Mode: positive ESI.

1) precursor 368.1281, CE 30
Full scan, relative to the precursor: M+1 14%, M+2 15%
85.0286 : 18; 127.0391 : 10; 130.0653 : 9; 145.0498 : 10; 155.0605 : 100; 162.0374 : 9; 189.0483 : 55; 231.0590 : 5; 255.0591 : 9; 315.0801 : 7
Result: The ion is C16H22N3O5S+. Estimated probability 0.98. tR 165 s.
Peak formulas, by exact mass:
85.0286 = C4H5O2+
127.0391 = C6H7O3+
130.0653 = C9H8N+
145.0498 = C6H9O4+
155.0605 = C10H7N2+
162.0374 = C9H8NS+
189.0483 = C10H9N2S+
231.0590 = C12H11N2OS+
255.0591 = C14H11N2OS+
315.0801 = C16H15N2O3S+

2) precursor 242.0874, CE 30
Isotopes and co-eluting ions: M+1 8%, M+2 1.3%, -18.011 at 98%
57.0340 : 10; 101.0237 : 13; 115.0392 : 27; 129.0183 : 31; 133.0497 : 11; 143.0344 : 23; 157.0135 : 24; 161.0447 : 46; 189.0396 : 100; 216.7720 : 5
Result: Likely formula C7H12O8 ([M+NH4]+, ion C7H16NO8+). Estimated probability 0.99. tR 165 s.
Peak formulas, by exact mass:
57.0340 = C3H5O+
101.0237 = C4H5O3+
115.0392 = C5H7O3+
129.0183 = C5H5O4+
133.0497 = C5H9O4+
143.0344 = C6H7O4+
157.0135 = C6H5O5+
161.0447 = C6H9O5+
189.0396 = C7H9O6+
Structure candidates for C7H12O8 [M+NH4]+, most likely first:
2,3,5-trihydroxy-4-methoxyhexanedioic acid, COC(C(O)C(=O)O)C(O)C(O)C(=O)O: 7%
3,4,5,6-tetrahydroxy-4-methoxyoxane-2-carboxylic acid, COC1(O)C(O)C(O)OC(C(=O)O)C1O: 4%
3,4,5,6-tetrahydroxy-3-methoxyoxane-2-carboxylic acid, COC1(O)C(C(=O)O)OC(O)C(O)C1O: 4%
2,3,4-trihydroxy-5-methoxyhexanedioic acid, COC(C(=O)O)C(O)C(O)C(O)C(=O)O (in silico): 3%
none of these: 82%

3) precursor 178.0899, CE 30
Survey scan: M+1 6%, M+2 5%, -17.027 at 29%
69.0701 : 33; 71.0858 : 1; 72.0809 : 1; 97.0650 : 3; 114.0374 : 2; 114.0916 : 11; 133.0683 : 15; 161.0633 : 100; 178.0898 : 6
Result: Likely formula C7H15NO2S ([M+H]+, ion C7H16NO2S+). Estimated probability 0.76. tR 166 s.
Peak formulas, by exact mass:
69.0701 = C5H9+
114.0916 = C6H12NO+
133.0683 = C6H13OS+
161.0633 = C7H13O2S+
178.0898 = C7H16NO2S+ (precursor)

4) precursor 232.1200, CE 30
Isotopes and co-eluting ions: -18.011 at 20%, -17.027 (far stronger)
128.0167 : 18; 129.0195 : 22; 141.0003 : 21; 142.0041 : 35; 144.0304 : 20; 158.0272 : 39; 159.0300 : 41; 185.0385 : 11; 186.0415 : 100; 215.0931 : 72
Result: No confident match or formula. tR 165 s.

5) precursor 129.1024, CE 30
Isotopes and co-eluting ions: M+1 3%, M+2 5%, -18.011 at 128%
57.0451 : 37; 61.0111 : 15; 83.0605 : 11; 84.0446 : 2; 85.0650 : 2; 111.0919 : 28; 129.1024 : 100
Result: The ion is C6H13N2O+. Estimated probability 0.99. tR 165 s.
Peak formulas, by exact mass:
57.0451 = C2H5N2+
83.0605 = C4H7N2+
84.0446 = C4H6NO+
111.0919 = C6H11N2+
129.1024 = C6H13N2O+ (precursor)

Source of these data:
Sample origin: Arabidopsis thaliana
Acquired on: Thermo Q Exactive HF hybrid Orbitrap
Method: HILIC amide, positive mode
Material: plant tissue
Data set: Arabidopsis Nit1 knockout metabolomics
